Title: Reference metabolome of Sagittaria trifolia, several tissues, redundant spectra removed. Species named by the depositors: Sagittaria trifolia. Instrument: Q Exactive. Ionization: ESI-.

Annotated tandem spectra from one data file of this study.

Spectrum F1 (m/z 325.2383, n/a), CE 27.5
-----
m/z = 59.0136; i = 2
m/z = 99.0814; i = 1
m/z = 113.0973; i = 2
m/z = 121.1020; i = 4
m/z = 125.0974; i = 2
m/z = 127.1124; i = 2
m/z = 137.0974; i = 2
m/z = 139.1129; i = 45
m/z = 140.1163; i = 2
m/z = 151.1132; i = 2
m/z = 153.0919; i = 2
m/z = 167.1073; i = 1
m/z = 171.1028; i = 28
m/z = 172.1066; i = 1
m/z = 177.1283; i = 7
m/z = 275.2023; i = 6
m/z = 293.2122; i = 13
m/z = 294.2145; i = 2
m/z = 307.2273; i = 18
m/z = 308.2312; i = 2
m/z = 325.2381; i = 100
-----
Composition C19H33O4-; not identified further.
Peak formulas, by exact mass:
113.0973 = C7H13O-
121.1020 = C9H13-
125.0974 = C8H13O-
127.1124 = C8H15O-
137.0974 = C9H13O-
139.1129 = C9H15O-
151.1132 = C10H15O-
153.0919 = C9H13O2-
171.1028 = C9H15O3-
177.1283 = C12H17O-
275.2023 = C18H27O2- (CH6O2 lost)
293.2122 = C18H29O3- (CH4O lost)
325.2381 = precursor

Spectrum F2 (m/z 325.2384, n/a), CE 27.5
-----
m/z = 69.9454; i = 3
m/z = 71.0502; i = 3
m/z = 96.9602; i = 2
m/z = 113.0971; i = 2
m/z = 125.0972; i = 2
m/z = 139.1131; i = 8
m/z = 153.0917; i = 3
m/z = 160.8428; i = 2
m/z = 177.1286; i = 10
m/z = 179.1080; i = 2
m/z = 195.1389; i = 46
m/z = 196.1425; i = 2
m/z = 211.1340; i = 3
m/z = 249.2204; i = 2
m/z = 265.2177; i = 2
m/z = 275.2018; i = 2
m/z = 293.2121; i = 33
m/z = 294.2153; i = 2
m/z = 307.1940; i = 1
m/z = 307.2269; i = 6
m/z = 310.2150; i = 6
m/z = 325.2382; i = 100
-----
Composition C19H33O4-; not identified further. Likely class: Fatty Acyls.
Peak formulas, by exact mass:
71.0502 = C4H7O-
113.0971 = C7H13O-
125.0972 = C8H13O-
139.1131 = C9H15O-
153.0917 = C9H13O2-
177.1286 = C12H17O-
179.1080 = C11H15O2-
195.1389 = C12H19O2-
211.1340 = C12H19O3-
265.2177 = C17H29O2- (C2H4O2 lost)
275.2018 = C18H27O2- (CH6O2 lost)
293.2121 = C18H29O3- (CH4O lost)
310.2150 = C18H30O4-•
325.2382 = precursor

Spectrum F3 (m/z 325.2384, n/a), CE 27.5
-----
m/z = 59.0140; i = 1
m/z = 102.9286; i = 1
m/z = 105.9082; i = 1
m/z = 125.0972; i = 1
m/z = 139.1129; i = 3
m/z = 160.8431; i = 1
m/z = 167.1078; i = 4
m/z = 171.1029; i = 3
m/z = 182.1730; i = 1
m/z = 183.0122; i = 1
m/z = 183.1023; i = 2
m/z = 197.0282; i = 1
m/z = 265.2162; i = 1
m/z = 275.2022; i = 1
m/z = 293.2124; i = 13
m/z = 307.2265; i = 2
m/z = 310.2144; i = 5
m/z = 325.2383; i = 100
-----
Composition C19H33O4-; not identified further.
Peak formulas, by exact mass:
59.0140 = C2H3O2-
125.0972 = C8H13O-
139.1129 = C9H15O-
167.1078 = C10H15O2-
171.1029 = C9H15O3-
183.1023 = C10H15O3-
275.2022 = C18H27O2- (CH6O2 lost)
293.2124 = C18H29O3- (CH4O lost)
310.2144 = C18H30O4-•
325.2383 = precursor

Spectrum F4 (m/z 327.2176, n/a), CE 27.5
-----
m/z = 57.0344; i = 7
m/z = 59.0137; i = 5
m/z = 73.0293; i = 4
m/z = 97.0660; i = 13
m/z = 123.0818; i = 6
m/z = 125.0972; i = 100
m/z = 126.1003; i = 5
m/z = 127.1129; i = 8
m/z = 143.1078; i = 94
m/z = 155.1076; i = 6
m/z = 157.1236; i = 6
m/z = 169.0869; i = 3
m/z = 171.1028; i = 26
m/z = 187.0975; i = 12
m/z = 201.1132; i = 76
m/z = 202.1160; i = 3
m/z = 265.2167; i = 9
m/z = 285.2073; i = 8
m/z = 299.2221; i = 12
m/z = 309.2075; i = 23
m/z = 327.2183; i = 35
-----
Composition C18H31O5-; not identified further.
Peak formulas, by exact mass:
57.0344 = C3H5O-
59.0137 = C2H3O2-
97.0660 = C6H9O-
123.0818 = C8H11O-
125.0972 = C8H13O-
127.1129 = C8H15O-
143.1078 = C8H15O2-
155.1076 = C9H15O2-
157.1236 = C9H17O2-
171.1028 = C9H15O3-
187.0975 = C9H15O4-
201.1132 = C10H17O4-
285.2073 = C16H29O4- (C2H2O lost)
309.2075 = C18H29O4- (H2O lost)
327.2183 = precursor

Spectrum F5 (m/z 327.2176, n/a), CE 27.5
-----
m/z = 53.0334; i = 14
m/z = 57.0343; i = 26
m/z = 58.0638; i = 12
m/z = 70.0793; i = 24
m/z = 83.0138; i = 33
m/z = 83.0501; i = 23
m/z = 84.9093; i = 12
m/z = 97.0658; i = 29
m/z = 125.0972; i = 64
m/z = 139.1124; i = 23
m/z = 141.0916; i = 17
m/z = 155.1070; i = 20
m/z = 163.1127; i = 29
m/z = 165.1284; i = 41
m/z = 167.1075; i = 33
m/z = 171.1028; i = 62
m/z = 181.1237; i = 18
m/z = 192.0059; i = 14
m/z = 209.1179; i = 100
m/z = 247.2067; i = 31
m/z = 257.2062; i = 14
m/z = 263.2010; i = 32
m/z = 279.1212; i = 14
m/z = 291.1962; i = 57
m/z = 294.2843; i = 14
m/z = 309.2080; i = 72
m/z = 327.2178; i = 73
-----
Composition C18H31O5-; not identified further.
Peak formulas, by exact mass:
57.0343 = C3H5O-
83.0138 = C4H3O2-
83.0501 = C5H7O-
97.0658 = C6H9O-
125.0972 = C8H13O-
139.1124 = C9H15O-
141.0916 = C8H13O2-
163.1127 = C11H15O-
165.1284 = C11H17O-
167.1075 = C10H15O2-
171.1028 = C9H15O3-
181.1237 = C11H17O2-
209.1179 = C12H17O3-
247.2067 = C17H27O- (CH4O4 lost)
291.1962 = C18H27O3- (2 H2O lost)
309.2080 = C18H29O4- (H2O lost)
327.2178 = precursor

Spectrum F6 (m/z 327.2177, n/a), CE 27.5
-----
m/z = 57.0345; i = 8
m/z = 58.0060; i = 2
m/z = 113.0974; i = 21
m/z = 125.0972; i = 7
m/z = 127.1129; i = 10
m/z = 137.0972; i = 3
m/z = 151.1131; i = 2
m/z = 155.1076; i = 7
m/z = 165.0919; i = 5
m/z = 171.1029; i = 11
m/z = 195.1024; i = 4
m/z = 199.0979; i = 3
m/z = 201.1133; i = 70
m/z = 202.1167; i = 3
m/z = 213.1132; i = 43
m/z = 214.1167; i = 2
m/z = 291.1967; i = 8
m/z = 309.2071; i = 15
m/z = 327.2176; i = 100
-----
Composition C18H31O5-; not identified further. Likely class: Fatty Acyls.
Peak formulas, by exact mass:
57.0345 = C3H5O-
113.0974 = C7H13O-
125.0972 = C8H13O-
127.1129 = C8H15O-
137.0972 = C9H13O-
155.1076 = C9H15O2-
165.0919 = C10H13O2-
171.1029 = C9H15O3-
195.1024 = C11H15O3-
201.1133 = C10H17O4-
213.1132 = C11H17O4-
291.1967 = C18H27O3- (2 H2O lost)
309.2071 = C18H29O4- (H2O lost)
327.2176 = precursor

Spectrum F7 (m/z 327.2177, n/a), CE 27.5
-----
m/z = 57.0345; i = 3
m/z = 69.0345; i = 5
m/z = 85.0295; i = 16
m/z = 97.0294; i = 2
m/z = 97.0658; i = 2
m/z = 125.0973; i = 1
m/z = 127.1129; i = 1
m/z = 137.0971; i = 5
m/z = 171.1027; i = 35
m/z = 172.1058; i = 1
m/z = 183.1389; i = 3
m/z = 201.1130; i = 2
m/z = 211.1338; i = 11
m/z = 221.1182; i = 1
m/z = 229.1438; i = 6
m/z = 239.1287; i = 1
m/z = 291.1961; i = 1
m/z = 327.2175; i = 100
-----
Composition C18H31O5-; not identified further.
Peak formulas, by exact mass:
57.0345 = C3H5O-
69.0345 = C4H5O-
85.0295 = C4H5O2-
97.0294 = C5H5O2-
97.0658 = C6H9O-
125.0973 = C8H13O-
137.0971 = C9H13O-
171.1027 = C9H15O3-
183.1389 = C11H19O2-
201.1130 = C10H17O4-
211.1338 = C12H19O3-
239.1287 = C13H19O4- (C5H12O lost)
291.1961 = C18H27O3- (2 H2O lost)
327.2175 = precursor

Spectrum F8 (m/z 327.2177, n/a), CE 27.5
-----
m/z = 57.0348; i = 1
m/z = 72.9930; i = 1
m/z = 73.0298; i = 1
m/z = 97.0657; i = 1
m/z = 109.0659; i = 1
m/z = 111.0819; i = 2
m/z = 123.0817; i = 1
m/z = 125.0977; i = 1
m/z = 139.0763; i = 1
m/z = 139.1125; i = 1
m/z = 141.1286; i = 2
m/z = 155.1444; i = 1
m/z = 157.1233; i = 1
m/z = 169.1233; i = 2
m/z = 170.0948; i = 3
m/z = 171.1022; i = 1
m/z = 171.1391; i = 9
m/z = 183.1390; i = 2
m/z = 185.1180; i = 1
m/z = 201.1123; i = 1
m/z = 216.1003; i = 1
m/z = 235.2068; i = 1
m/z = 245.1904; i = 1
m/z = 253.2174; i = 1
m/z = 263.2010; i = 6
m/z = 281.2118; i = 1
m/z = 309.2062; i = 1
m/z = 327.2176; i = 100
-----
Composition C18H31O5-; not identified further.
Peak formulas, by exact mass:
57.0348 = C3H5O-
72.9930 = C2HO3-
73.0298 = C3H5O2-
97.0657 = C6H9O-
109.0659 = C7H9O-
111.0819 = C7H11O-
123.0817 = C8H11O-
125.0977 = C8H13O-
139.0763 = C8H11O2-
139.1125 = C9H15O-
141.1286 = C9H17O-
155.1444 = C10H19O-
157.1233 = C9H17O2-
169.1233 = C10H17O2-
171.1022 = C9H15O3-
171.1391 = C10H19O2-
183.1390 = C11H19O2-
185.1180 = C10H17O3-
235.2068 = C16H27O- (C2H4O4 lost)
253.2174 = C16H29O2- (C2H2O3 lost)
281.2118 = C17H29O3- (CH2O2 lost)
327.2176 = precursor

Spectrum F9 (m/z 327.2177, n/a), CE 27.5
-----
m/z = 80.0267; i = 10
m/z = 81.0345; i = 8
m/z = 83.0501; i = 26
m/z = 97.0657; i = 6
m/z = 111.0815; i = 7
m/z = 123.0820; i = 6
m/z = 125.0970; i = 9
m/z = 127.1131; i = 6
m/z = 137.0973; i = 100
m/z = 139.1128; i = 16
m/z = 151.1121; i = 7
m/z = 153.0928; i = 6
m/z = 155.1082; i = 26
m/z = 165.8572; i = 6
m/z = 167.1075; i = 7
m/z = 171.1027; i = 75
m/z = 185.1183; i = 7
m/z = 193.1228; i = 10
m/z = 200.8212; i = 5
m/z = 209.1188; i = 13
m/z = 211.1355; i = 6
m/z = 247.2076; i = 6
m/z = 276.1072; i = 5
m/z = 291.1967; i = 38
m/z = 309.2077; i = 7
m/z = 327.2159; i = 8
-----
Composition C18H31O5-; not identified further.
Peak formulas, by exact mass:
81.0345 = C5H5O-
83.0501 = C5H7O-
97.0657 = C6H9O-
111.0815 = C7H11O-
123.0820 = C8H11O-
125.0970 = C8H13O-
127.1131 = C8H15O-
137.0973 = C9H13O-
139.1128 = C9H15O-
151.1121 = C10H15O-
153.0928 = C9H13O2-
155.1082 = C9H15O2-
167.1075 = C10H15O2-
171.1027 = C9H15O3-
185.1183 = C10H17O3-
193.1228 = C12H17O2-
209.1188 = C12H17O3-
247.2076 = C17H27O- (CH4O4 lost)
291.1967 = C18H27O3- (2 H2O lost)
309.2077 = C18H29O4- (H2O lost)
327.2159 = precursor

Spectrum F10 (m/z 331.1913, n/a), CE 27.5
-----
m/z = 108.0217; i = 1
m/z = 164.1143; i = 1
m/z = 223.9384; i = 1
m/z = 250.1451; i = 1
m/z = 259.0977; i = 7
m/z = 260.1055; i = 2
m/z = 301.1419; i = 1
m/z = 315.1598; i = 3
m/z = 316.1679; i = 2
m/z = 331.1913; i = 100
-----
Ion C20H27O4-, likely [M-H]- of C20H28O4; structure open. Likely class: Prenol lipids.
Peak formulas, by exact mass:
108.0217 = C6H4O2-•
259.0977 = C15H15O4- (C5H12 lost)
260.1055 = C15H16O4-•
315.1598 = C19H23O4- (CH4 lost)
316.1679 = C19H24O4-•
331.1913 = precursor

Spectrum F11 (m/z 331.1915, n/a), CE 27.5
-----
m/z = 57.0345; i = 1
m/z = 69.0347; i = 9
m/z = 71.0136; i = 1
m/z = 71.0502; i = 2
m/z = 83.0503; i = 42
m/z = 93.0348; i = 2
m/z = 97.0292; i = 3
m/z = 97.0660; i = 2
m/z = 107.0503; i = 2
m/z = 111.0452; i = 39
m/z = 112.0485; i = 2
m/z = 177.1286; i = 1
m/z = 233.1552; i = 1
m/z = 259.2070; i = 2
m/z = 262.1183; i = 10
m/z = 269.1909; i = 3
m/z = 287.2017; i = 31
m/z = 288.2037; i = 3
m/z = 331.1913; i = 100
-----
Ion C20H27O4-, likely [M-H]- of C20H28O4; structure open.
Ranked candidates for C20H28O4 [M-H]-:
C=C1CCC2C(C)(CO)C(O)CCC2(C)C1C=CC1=CCOC1=O, p=18%
none of these, p=82%
Peak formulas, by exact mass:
69.0347 = C4H5O-
71.0502 = C4H7O-
83.0503 = C5H7O-
93.0348 = C6H5O-
97.0292 = C5H5O2-
97.0660 = C6H9O-
107.0503 = C7H7O-
111.0452 = C6H7O2-
259.2070 = C18H27O- (C2O3 lost)
269.1909 = C19H25O- (CH2O3 lost)
287.2017 = C19H27O2- (CO2 lost)
331.1913 = precursor

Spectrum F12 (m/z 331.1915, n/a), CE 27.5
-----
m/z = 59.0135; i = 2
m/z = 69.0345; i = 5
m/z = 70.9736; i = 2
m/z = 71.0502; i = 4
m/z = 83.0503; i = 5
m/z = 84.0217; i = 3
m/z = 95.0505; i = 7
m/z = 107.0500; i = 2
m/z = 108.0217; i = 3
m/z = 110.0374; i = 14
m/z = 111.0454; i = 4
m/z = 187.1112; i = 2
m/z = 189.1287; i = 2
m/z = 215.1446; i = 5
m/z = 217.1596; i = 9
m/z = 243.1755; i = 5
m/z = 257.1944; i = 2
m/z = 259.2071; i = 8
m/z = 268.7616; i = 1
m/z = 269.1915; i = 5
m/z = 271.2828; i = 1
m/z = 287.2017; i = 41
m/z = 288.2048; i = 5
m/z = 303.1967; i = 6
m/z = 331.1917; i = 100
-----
Ion C20H27O4-, likely [M-H]- of C20H28O4; structure open.
Ranked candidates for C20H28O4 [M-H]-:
C=C1CCC2C(C)(CO)C(O)CCC2(C)C1C=CC1=CCOC1=O, p=14%
none of these, p=86%
Peak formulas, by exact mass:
59.0135 = C2H3O2-
69.0345 = C4H5O-
71.0502 = C4H7O-
83.0503 = C5H7O-
95.0505 = C6H7O-
107.0500 = C7H7O-
110.0374 = C6H6O2-•
111.0454 = C6H7O2-
189.1287 = C13H17O-
215.1446 = C15H19O-
217.1596 = C15H21O-
243.1755 = C17H23O- (C3H4O3 lost)
259.2071 = C18H27O- (C2O3 lost)
269.1915 = C19H25O- (CH2O3 lost)
287.2017 = C19H27O2- (CO2 lost)
303.1967 = C19H27O3- (CO lost)
331.1917 = precursor

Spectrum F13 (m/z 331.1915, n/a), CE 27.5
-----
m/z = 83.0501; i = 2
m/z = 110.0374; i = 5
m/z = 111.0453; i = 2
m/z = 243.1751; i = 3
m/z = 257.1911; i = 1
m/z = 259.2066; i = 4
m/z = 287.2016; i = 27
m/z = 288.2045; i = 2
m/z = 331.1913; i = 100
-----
Ion C20H27O4-, likely [M-H]- of C20H28O4; structure open.
Ranked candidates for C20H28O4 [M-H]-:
C=C1CCC2C(C)(CO)C(O)CCC2(C)C1C=CC1=CCOC1=O, p=15%
none of these, p=85%
Peak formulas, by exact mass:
83.0501 = C5H7O-
110.0374 = C6H6O2-•
111.0453 = C6H7O2-
243.1751 = C17H23O- (C3H4O3 lost)
257.1911 = C18H25O- (C2H2O3 lost)
259.2066 = C18H27O- (C2O3 lost)
287.2016 = C19H27O2- (CO2 lost)
331.1913 = precursor

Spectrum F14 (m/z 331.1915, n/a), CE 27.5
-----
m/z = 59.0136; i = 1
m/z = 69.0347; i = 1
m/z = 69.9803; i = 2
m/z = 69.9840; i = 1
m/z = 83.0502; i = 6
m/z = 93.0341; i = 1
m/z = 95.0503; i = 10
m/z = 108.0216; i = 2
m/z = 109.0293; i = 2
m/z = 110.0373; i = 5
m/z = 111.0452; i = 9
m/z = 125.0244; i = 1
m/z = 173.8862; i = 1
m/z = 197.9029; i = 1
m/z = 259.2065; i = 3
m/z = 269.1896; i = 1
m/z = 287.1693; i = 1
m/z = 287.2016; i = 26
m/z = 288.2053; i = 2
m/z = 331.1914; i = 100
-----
Ion C20H27O4-, likely [M-H]- of C20H28O4; structure open. Likely class: Prenol lipids.
Ranked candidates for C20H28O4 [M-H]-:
C=C1CCC2C(C)(CO)C(O)CCC2(C)C1C=CC1=CCOC1=O, p=19%
none of these, p=81%
Peak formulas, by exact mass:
59.0136 = C2H3O2-
83.0502 = C5H7O-
95.0503 = C6H7O-
109.0293 = C6H5O2-
110.0373 = C6H6O2-•
111.0452 = C6H7O2-
259.2065 = C18H27O- (C2O3 lost)
287.2016 = C19H27O2- (CO2 lost)
331.1914 = precursor

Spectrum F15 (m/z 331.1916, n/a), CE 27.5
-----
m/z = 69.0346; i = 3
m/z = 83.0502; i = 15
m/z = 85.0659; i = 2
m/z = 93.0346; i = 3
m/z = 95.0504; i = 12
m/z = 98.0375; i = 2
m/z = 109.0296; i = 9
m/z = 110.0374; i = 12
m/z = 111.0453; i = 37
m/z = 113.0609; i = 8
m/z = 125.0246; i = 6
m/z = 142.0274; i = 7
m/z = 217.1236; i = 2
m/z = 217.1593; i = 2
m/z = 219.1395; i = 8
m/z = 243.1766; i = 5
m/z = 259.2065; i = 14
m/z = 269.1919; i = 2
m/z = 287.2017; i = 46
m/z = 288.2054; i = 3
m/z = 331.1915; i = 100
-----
Ion C20H27O4-, likely [M-H]- of C20H28O4; structure open.
Ranked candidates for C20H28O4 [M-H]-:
C=C1CCC2C(C)(CO)C(O)CCC2(C)C1C=CC1=CCOC1=O, p=19%
none of these, p=81%
Peak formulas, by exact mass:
69.0346 = C4H5O-
83.0502 = C5H7O-
85.0659 = C5H9O-
93.0346 = C6H5O-
95.0504 = C6H7O-
109.0296 = C6H5O2-
110.0374 = C6H6O2-•
111.0453 = C6H7O2-
113.0609 = C6H9O2-
125.0246 = C6H5O3-
142.0274 = C6H6O4-•
217.1236 = C14H17O2-
219.1395 = C14H19O2-
243.1766 = C17H23O- (C3H4O3 lost)
259.2065 = C18H27O- (C2O3 lost)
269.1919 = C19H25O- (CH2O3 lost)
287.2017 = C19H27O2- (CO2 lost)
331.1915 = precursor

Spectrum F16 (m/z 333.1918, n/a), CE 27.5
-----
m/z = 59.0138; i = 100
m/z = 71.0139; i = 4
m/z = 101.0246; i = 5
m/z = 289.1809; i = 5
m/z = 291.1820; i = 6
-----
Composition C16H29O7-; not identified further. Likely class: Fatty Acyls.
Peak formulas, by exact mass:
59.0138 = C2H3O2-
71.0139 = C3H3O2-
101.0246 = C4H5O3-
291.1820 = C14H27O6- (C2H2O lost)

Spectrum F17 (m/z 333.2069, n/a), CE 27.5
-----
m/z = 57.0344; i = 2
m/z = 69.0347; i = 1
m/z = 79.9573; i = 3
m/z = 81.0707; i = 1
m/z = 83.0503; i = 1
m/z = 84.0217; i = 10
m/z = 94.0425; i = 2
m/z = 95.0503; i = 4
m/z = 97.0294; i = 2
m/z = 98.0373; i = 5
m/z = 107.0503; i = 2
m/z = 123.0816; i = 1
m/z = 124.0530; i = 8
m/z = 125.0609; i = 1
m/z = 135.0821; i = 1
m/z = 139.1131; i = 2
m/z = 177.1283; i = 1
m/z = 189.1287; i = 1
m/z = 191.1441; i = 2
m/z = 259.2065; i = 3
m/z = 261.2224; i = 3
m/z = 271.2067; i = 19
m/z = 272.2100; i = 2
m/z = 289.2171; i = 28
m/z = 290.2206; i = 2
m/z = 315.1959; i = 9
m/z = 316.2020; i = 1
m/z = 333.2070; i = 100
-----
Composition C20H29O4-; not identified further.
Peak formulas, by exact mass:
57.0344 = C3H5O-
69.0347 = C4H5O-
83.0503 = C5H7O-
95.0503 = C6H7O-
97.0294 = C5H5O2-
107.0503 = C7H7O-
123.0816 = C8H11O-
124.0530 = C7H8O2-•
125.0609 = C7H9O2-
139.1131 = C9H15O-
177.1283 = C12H17O-
189.1287 = C13H17O-
191.1441 = C13H19O-
259.2065 = C18H27O- (C2H2O3 lost)
261.2224 = C18H29O- (C2O3 lost)
271.2067 = C19H27O- (CH2O3 lost)
289.2171 = C19H29O2- (CO2 lost)
333.2070 = precursor

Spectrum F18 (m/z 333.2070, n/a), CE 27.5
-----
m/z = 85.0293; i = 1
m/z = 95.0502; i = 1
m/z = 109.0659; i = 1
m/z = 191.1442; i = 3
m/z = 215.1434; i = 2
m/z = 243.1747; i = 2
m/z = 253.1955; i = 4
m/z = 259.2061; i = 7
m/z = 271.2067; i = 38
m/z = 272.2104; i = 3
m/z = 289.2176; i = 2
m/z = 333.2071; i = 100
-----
Composition C20H29O4-; not identified further.
Peak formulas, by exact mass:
191.1442 = C13H19O-
271.2067 = C19H27O- (CH2O3 lost)
289.2176 = C19H29O2- (CO2 lost)
333.2071 = precursor

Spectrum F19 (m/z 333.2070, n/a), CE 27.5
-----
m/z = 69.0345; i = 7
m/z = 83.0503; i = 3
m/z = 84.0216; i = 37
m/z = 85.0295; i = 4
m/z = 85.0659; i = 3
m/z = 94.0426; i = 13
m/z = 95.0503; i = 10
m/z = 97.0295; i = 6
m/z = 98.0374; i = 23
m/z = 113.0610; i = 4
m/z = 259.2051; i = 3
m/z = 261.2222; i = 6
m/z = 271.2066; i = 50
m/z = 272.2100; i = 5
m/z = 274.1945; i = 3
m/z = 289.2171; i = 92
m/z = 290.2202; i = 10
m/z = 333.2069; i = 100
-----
Composition C20H29O4-; not identified further.
Peak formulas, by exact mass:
69.0345 = C4H5O-
85.0295 = C4H5O2-
94.0426 = C6H6O-•
95.0503 = C6H7O-
97.0295 = C5H5O2-
261.2222 = C18H29O- (C2O3 lost)
271.2066 = C19H27O- (CH2O3 lost)
289.2171 = C19H29O2- (CO2 lost)
333.2069 = precursor

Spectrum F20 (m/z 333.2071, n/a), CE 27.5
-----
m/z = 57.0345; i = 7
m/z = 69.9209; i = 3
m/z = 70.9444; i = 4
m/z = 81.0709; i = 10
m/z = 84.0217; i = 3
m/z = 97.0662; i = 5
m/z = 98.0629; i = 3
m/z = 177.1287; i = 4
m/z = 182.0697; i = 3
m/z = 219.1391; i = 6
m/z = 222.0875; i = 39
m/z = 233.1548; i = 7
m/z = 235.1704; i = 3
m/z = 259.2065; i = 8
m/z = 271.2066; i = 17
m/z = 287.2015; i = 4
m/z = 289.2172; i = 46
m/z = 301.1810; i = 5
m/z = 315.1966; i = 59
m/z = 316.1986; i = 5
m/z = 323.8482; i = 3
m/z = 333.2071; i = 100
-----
Composition C20H29O4-; not identified further.
Peak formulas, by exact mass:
57.0345 = C3H5O-
81.0709 = C6H9-
97.0662 = C6H9O-
177.1287 = C12H17O-
219.1391 = C14H19O2-
233.1548 = C15H21O2-
235.1704 = C15H23O2- (C5H6O2 lost)
259.2065 = C18H27O- (C2H2O3 lost)
271.2066 = C19H27O- (CH2O3 lost)
287.2015 = C19H27O2- (CH2O2 lost)
289.2172 = C19H29O2- (CO2 lost)
301.1810 = C19H25O3- (CH4O lost)
315.1966 = C20H27O3- (H2O lost)
333.2071 = precursor
